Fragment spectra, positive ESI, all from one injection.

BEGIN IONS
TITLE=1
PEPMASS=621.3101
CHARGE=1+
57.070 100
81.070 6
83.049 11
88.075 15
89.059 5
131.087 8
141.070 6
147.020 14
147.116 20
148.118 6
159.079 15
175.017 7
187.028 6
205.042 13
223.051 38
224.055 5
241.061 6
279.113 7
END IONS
The ion is C33H51O7P2+. Estimated probability 0.94. RT = 10.5 min.
Peak assignments: m/z 57.070 C4H9+; m/z 81.070 C6H9+; m/z 83.049 C5H7O+; m/z 141.070 C11H9+; m/z 147.020 C5H8O3P+; m/z 147.116 C11H15+; m/z 159.079 C11H11O+; m/z 187.028 C4H13O4P2+; m/z 223.051 C11H12O3P+; m/z 241.061 C11H14O4P+

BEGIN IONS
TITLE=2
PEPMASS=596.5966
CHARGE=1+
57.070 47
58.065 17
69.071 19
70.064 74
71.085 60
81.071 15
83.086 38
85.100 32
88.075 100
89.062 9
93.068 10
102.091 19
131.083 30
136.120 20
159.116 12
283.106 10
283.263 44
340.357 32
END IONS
The ion is C38H78NO3+. Estimated probability 0.99. RT = 11.0 min.
Peak assignments: m/z 57.070 C4H9+; m/z 71.085 C5H11+; m/z 81.071 C6H9+; m/z 83.086 C6H11+; m/z 159.116 C12H15+; m/z 283.263 C18H35O2+; m/z 340.357 C22H46NO+

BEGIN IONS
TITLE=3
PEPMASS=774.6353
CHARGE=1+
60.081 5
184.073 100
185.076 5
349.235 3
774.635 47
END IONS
Level 3: PC O-36:1 | C44H88NO7P | [M+H]+. RT = 10.5 min.
Peak assignments: m/z 60.081 C3H10N+; m/z 184.073 C5H15NO4P+; m/z 774.635 precursor

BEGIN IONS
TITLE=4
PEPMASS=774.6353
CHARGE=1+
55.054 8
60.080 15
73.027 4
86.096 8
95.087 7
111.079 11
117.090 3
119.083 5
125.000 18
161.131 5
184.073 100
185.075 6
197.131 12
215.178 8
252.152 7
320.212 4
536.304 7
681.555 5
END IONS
[M+H]+ of PC O-36:1, C44H88NO7P (rule-based lipid annotation). RT = 10.8 min.
Peak assignments: m/z 55.054 C4H7+; m/z 60.080 C3H10N+; m/z 86.096 C5H12N+; m/z 125.000 C2H6O4P+; m/z 161.131 C12H17+; m/z 184.073 C5H15NO4P+; m/z 197.131 C8H22O3P+; m/z 681.555 C41H78O5P+ (loss of C3H11NO2)

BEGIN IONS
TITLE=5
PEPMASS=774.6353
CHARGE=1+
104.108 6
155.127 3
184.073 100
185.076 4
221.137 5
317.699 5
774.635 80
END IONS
Level 3: PC O-36:1 | C44H88NO7P | [M+H]+. RT = 10.5 min.
Peak assignments: m/z 104.108 C5H14NO+; m/z 184.073 C5H15NO4P+; m/z 774.635 precursor

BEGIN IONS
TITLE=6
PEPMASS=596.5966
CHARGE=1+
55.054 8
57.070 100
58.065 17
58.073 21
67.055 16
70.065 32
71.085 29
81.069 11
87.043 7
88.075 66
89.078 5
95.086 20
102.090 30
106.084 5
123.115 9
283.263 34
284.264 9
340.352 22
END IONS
The ion is C38H78NO3+. Estimated probability 0.99. RT = 10.8 min.
Peak assignments: m/z 55.054 C4H7+; m/z 57.070 C4H9+; m/z 67.055 C5H7+; m/z 71.085 C5H11+; m/z 81.069 C6H9+; m/z 87.043 C4H7O2+; m/z 95.086 C7H11+; m/z 283.263 C18H35O2+

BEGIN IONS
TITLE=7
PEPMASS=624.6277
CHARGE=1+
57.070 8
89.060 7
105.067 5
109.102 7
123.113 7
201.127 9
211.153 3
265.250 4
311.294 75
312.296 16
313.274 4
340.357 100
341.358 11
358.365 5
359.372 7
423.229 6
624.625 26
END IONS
Ion C40H82NO3+, likely [M+H]+ of C40H81NO3; structure open. Estimated probability 0.92. RT = 10.5 min.
Possible structures for C40H81NO3 [M+H]+ (probability): 2-[2-hydroxyethyl(octadecyl)amino]ethyl octadecanoate, CCCCCCCCCCCCCCCCCCN(CCO)CCOC(=O)CCCCCCCCCCCCCCCCC: 0.53; other: 0.47
Peak assignments: m/z 57.070 C4H9+; m/z 109.102 C8H13+; m/z 311.294 C20H39O2+; m/z 340.357 C22H46NO+; m/z 624.625 precursor

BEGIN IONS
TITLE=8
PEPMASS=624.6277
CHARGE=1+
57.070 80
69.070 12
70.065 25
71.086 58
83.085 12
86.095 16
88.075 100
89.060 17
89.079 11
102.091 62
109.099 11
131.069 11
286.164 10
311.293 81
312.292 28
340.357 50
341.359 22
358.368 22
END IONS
The ion is C40H82NO3+. Class: Fatty Acyls. Estimated probability 0.99. RT = 11.3 min.
Possible structures for C40H81NO3 [M+H]+ (probability): 2-[2-hydroxyethyl(octadecyl)amino]ethyl octadecanoate, CCCCCCCCCCCCCCCCCCN(CCO)CCOC(=O)CCCCCCCCCCCCCCCCC: 0.29; other: 0.71
Peak assignments: m/z 57.070 C4H9+; m/z 69.070 C5H9+; m/z 70.065 C4H8N+; m/z 71.086 C5H11+; m/z 83.085 C6H11+; m/z 88.075 C4H10NO+; m/z 102.091 C5H12NO+; m/z 311.293 C20H39O2+; m/z 340.357 C22H46NO+; m/z 358.368 C22H48NO2+

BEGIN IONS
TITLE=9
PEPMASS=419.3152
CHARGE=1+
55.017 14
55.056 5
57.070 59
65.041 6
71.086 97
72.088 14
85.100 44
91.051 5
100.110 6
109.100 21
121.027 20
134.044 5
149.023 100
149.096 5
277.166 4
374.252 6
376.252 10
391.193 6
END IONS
Level 3: C26H42O4 | [M+H]+ | Diisononyl phthalate or isomer | CC(C)CCCCCCOC(=O)c1ccccc1C(=O)OCCCCCCC(C)C. (Benzene and substituted derivatives). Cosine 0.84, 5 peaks. RT = 10.7 min.
Peak assignments: m/z 57.070 C4H9+; m/z 71.086 C5H11+; m/z 85.100 C6H13+; m/z 149.023 C8H5O3+

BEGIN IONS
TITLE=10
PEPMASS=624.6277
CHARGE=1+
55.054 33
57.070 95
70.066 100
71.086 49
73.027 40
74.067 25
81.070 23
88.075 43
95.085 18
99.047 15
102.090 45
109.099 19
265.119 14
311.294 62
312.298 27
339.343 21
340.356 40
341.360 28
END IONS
The ion is C40H82NO3+. Class: Fatty Acyls. Estimated probability 0.99. RT = 10.5 min.
Possible structures for C40H81NO3 [M+H]+ (probability): 2-[2-hydroxyethyl(octadecyl)amino]ethyl octadecanoate, CCCCCCCCCCCCCCCCCCN(CCO)CCOC(=O)CCCCCCCCCCCCCCCCC: 0.46; other: 0.54
Peak assignments: m/z 55.054 C4H7+; m/z 57.070 C4H9+; m/z 70.066 C4H8N+; m/z 71.086 C5H11+; m/z 73.027 C3H5O2+; m/z 81.070 C6H9+; m/z 88.075 C4H10NO+; m/z 95.085 C7H11+; m/z 102.090 C5H12NO+; m/z 311.294 C20H39O2+; m/z 340.356 C22H46NO+

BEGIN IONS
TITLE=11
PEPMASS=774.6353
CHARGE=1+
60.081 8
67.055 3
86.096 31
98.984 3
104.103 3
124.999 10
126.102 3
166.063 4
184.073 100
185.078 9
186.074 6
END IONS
Level 3: PC O-36:1 | C44H88NO7P | [M+H]+. RT = 10.5 min.
Peak assignments: m/z 60.081 C3H10N+; m/z 86.096 C5H12N+; m/z 124.999 C2H6O4P+; m/z 184.073 C5H15NO4P+

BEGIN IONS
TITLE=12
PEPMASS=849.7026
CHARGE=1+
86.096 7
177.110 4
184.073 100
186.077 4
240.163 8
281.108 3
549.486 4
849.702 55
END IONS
The ion is C47H98N2O8P+. Class: Glycerophospholipids. Estimated probability 0.98. RT = 10.5 min.
Peak assignments: m/z 86.096 C5H12N+; m/z 184.073 C5H15NO4P+; m/z 849.702 precursor

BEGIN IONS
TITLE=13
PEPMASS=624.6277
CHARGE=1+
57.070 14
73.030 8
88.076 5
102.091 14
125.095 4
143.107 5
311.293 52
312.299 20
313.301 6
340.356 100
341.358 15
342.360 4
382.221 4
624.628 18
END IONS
Ion C40H82NO3+, likely [M+H]+ of C40H81NO3; structure open. Class: Fatty Acyls. Estimated probability 0.94. RT = 10.4 min.
Possible structures for C40H81NO3 [M+H]+ (probability): 2-[2-hydroxyethyl(octadecyl)amino]ethyl octadecanoate, CCCCCCCCCCCCCCCCCCN(CCO)CCOC(=O)CCCCCCCCCCCCCCCCC: 0.54; other: 0.46
Peak assignments: m/z 57.070 C4H9+; m/z 88.076 C4H10NO+; m/z 102.091 C5H12NO+; m/z 125.095 C8H13O+; m/z 143.107 C8H15O2+; m/z 311.293 C20H39O2+; m/z 340.356 C22H46NO+; m/z 624.628 precursor

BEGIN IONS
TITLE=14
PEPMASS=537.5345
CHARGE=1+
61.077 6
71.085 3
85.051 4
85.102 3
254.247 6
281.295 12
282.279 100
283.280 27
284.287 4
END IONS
The ion is C34H69N2O2+. Estimated probability 1.00. RT = 11.3 min.
Peak assignments: m/z 61.077 C2H9N2+; m/z 254.247 C16H32NO+; m/z 281.295 C18H37N2+; m/z 282.279 C18H36NO+

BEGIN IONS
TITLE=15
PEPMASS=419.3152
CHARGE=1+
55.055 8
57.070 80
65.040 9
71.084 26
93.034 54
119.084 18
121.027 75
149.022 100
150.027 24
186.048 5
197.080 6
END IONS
Level 2: Diisononyl phthalate | C26H42O4 | [M+H]+ | CC(C)CCCCCCOC(=O)c1ccccc1C(=O)OCCCCCCC(C)C No standard was run, so an isomer is possible. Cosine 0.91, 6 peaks. RT = 10.6 min.
Peak assignments: m/z 57.070 C4H9+; m/z 65.040 C5H5+; m/z 71.084 C5H11+; m/z 93.034 C6H5O+; m/z 121.027 C7H5O2+; m/z 149.022 C8H5O3+

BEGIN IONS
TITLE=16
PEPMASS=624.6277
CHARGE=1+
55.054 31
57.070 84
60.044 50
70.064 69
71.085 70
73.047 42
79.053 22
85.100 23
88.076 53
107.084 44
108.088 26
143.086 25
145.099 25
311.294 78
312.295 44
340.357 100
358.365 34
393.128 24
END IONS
The ion is C40H82NO3+. Class: Fatty Acyls. Estimated probability 0.99. RT = 10.7 min.
Possible structures for C40H81NO3 [M+H]+ (probability): 2-[2-hydroxyethyl(octadecyl)amino]ethyl octadecanoate, CCCCCCCCCCCCCCCCCCN(CCO)CCOC(=O)CCCCCCCCCCCCCCCCC: 0.44; other: 0.56
Peak assignments: m/z 55.054 C4H7+; m/z 57.070 C4H9+; m/z 60.044 C2H6NO+; m/z 70.064 C4H8N+; m/z 71.085 C5H11+; m/z 88.076 C4H10NO+; m/z 107.084 C8H11+; m/z 311.294 C20H39O2+; m/z 340.357 C22H46NO+

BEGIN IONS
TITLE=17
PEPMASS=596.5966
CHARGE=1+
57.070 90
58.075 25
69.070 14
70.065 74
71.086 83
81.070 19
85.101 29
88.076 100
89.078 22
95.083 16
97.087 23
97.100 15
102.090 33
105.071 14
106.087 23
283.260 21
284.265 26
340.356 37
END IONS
The ion is C38H78NO3+. Estimated probability 0.99. RT = 10.9 min.
Peak assignments: m/z 57.070 C4H9+; m/z 69.070 C5H9+; m/z 71.086 C5H11+; m/z 81.070 C6H9+; m/z 85.101 C6H13+; m/z 97.100 C7H13+; m/z 340.356 C22H46NO+

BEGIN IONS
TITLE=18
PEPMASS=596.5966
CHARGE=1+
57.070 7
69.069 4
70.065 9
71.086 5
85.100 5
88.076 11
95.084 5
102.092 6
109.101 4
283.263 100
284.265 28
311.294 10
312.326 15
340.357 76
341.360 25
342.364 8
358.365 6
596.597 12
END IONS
The ion is C38H78NO3+. Estimated probability 1.00. RT = 10.7 min.
Peak assignments: m/z 57.070 C4H9+; m/z 69.069 C5H9+; m/z 71.086 C5H11+; m/z 85.100 C6H13+; m/z 283.263 C18H35O2+; m/z 311.294 C20H39O2+; m/z 312.326 C20H42NO+; m/z 340.357 C22H46NO+; m/z 358.365 C22H48NO2+; m/z 596.597 precursor

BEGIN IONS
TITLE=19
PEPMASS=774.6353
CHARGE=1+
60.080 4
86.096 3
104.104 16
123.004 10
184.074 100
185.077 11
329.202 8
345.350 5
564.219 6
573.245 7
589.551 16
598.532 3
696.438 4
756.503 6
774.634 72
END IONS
Lipid: PC O-36:1 (C44H88NO7P, [M+H]+). RT = 10.8 min.
Peak assignments: m/z 184.074 C5H15NO4P+; m/z 345.350 C25H45+; m/z 589.551 C39H73O3+; m/z 774.634 precursor

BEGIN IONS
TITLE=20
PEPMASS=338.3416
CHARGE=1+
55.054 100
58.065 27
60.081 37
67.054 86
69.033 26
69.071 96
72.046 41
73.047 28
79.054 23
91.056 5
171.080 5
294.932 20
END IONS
The ion is C22H44NO+. Estimated probability 0.97. RT = 10.7 min.
Possible structures for C22H44NO [M]+ (probability): CCCCCCCCC=CCCCCCCCC(=O)C[N+](C)(C)C (in silico): 0.13; C=C(C)C(=O)CCCCCCCCCCCCCCC[N+](C)(C)C (in silico): 0.07; trimethyl-[(Z)-4-oxononadec-12-enyl]azanium, CCCCCCC=CCCCCCCCC(=O)CCC[N+](C)(C)C: 0.04; other: 0.76
Peak assignments: m/z 55.054 C4H7+; m/z 58.065 C3H8N+; m/z 60.081 C3H10N+; m/z 67.054 C5H7+; m/z 69.033 C4H5O+; m/z 69.071 C5H9+; m/z 79.054 C6H7+

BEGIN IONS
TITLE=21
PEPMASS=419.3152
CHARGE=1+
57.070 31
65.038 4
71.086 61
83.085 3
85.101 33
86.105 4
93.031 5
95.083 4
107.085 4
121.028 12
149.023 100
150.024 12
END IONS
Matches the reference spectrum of Diisononyl phthalate. Formula C26H42O4, ion [M+H]+, structure C(CCCOC(=O)c1ccccc1C(=O)OCCCCCCC(C)C)CCC(C)C. Could also be Maxacalcitol (C=C1C(=CC=C2CCCC3(C)C2CCC3C(C)OCCC(C)(C)O)CC(O)CC1O). (Benzene and substituted derivatives). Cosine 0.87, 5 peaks. RT = 11.2 min.
Peak assignments: m/z 57.070 C4H9+; m/z 71.086 C5H11+; m/z 85.101 C6H13+; m/z 121.028 C7H5O2+; m/z 149.023 C8H5O3+

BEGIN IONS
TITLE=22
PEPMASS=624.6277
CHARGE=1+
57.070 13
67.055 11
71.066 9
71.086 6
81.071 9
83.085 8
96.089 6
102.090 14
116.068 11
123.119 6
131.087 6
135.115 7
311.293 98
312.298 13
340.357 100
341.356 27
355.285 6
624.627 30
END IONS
Ion C40H82NO3+, likely [M+H]+ of C40H81NO3; structure open. Class: Fatty Acyls. Estimated probability 0.92. RT = 10.4 min.
Possible structures for C40H81NO3 [M+H]+ (probability): 2-[2-hydroxyethyl(octadecyl)amino]ethyl octadecanoate, CCCCCCCCCCCCCCCCCCN(CCO)CCOC(=O)CCCCCCCCCCCCCCCCC: 0.53; other: 0.47
Peak assignments: m/z 57.070 C4H9+; m/z 67.055 C5H7+; m/z 71.086 C5H11+; m/z 81.071 C6H9+; m/z 83.085 C6H11+; m/z 311.293 C20H39O2+; m/z 340.357 C22H46NO+; m/z 624.627 precursor

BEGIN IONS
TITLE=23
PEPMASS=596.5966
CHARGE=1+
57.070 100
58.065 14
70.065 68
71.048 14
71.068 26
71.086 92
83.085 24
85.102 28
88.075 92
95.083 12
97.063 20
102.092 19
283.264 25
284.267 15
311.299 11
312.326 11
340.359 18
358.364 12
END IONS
The ion is C38H78NO3+. Estimated probability 0.99. RT = 10.9 min.
Peak assignments: m/z 57.070 C4H9+; m/z 71.086 C5H11+; m/z 83.085 C6H11+; m/z 283.264 C18H35O2+; m/z 312.326 C20H42NO+; m/z 340.359 C22H46NO+

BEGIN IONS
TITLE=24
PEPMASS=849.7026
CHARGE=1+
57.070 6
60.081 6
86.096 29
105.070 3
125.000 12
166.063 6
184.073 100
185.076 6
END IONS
The ion is C47H98N2O8P+. Estimated probability 0.98. RT = 10.5 min.
Peak assignments: m/z 57.070 C4H9+; m/z 60.081 C3H10N+; m/z 86.096 C5H12N+; m/z 125.000 C2H6O4P+; m/z 166.063 C5H13NO3P+; m/z 184.073 C5H15NO4P+

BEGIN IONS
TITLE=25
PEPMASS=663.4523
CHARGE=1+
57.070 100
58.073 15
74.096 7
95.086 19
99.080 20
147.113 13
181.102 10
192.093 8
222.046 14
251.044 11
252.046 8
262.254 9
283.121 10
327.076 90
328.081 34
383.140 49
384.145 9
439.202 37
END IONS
Ion C42H64O4P+, likely [M+H]+ of C42H63O4P; structure open. Class: Organic phosphoric acids and derivatives. Estimated probability 0.93. RT = 10.6 min.
Possible structures for C42H63O4P [M+H]+ (probability): Tris(2,4-di-tert-butylphenyl)phosphate, CC(C)(C)c1ccc(OP(=O)(Oc2ccc(C(C)(C)C)cc2C(C)(C)C)Oc2ccc(C(C)(C)C)cc2C(C)(C)C)c(C(C)(C)C)c1: 0.27; tris[2-(2,4,4-trimethylpentan-2-yl)phenyl] phosphate, CC(C)(C)CC(C)(C)c1ccccc1OP(=O)(Oc1ccccc1C(C)(C)CC(C)(C)C)Oc1ccccc1C(C)(C)CC(C)(C)C: 0.05; tris[4-(2,4,4-trimethylpentan-2-yl)phenyl] phosphate, CC(C)(C)CC(C)(C)c1ccc(OP(=O)(Oc2ccc(C(C)(C)CC(C)(C)C)cc2)Oc2ccc(C(C)(C)CC(C)(C)C)cc2)cc1: 0.03; other: 0.65
Peak assignments: m/z 57.070 C4H9+; m/z 95.086 C7H11+; m/z 99.080 C6H11O+; m/z 327.076 C18H16O4P+; m/z 383.140 C22H24O4P+; m/z 439.202 C26H32O4P+

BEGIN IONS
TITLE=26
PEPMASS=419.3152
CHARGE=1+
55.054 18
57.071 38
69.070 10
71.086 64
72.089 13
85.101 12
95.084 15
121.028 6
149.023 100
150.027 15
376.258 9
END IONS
Tentative: Diisononyl phthalate (C26H42O4, [M+H]+), O(CCCCCCC(C)C)C(=O)c1ccccc1C(=O)OCCCCCCC(C)C, or a close isomer. The spectrum does not separate it from Maxacalcitol (C=C1C(=CC=C2CCCC3(C)C2CCC3C(C)OCCC(C)(C)O)CC(O)CC1O). Class: Benzenoids / Benzene and substituted derivatives. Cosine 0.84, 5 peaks. RT = 10.7 min.
Peak assignments: m/z 57.071 C4H9+; m/z 71.086 C5H11+; m/z 85.101 C6H13+; m/z 121.028 C7H5O2+; m/z 149.023 C8H5O3+

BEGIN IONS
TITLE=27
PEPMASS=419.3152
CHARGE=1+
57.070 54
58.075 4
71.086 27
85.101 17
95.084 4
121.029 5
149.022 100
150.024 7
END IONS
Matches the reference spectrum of Diisononyl phthalate. Formula C26H42O4, ion [M+H]+, structure CC(C)CCCCCCOC(=O)c1ccccc1C(=O)OCCCCCCC(C)C. Stereochemistry is not determined. Compound class: Benzenoids / Benzene and substituted derivatives. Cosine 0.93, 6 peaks. RT = 11.3 min.
Peak assignments: m/z 57.070 C4H9+; m/z 71.086 C5H11+; m/z 85.101 C6H13+; m/z 121.029 C7H5O2+; m/z 149.022 C8H5O3+

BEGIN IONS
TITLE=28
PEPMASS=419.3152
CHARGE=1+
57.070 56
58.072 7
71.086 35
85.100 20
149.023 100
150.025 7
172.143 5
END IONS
Putatively Diisononyl phthalate (C26H42O4, [M+H]+): CC(C)CCCCCCOC(=O)c1ccccc1C(=O)OCCCCCCC(C)C Stereochemistry is not determined. Class: Benzenoids / Benzene and substituted derivatives. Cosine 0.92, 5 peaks. RT = 11.3 min.
Peak assignments: m/z 57.070 C4H9+; m/z 71.086 C5H11+; m/z 85.100 C6H13+; m/z 149.023 C8H5O3+

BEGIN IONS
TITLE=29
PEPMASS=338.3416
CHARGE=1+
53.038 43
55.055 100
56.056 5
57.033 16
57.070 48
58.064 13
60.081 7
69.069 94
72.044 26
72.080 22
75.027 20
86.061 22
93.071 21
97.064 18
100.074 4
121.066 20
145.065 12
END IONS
Ion C22H44NO+, likely [M+H]+ of C22H43NO; structure open. Estimated probability 0.74. RT = 10.7 min.
Peak assignments: m/z 53.038 C4H5+; m/z 55.055 C4H7+; m/z 57.033 C3H5O+; m/z 57.070 C4H9+; m/z 58.064 C3H8N+; m/z 60.081 C3H10N+; m/z 69.069 C5H9+; m/z 72.044 C3H6NO+; m/z 72.080 C4H10N+; m/z 86.061 C4H8NO+; m/z 97.064 C6H9O+

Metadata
Source: Tolypocladium inflatum
MS platform: 6545 Q-TOF LC/MS
Preparation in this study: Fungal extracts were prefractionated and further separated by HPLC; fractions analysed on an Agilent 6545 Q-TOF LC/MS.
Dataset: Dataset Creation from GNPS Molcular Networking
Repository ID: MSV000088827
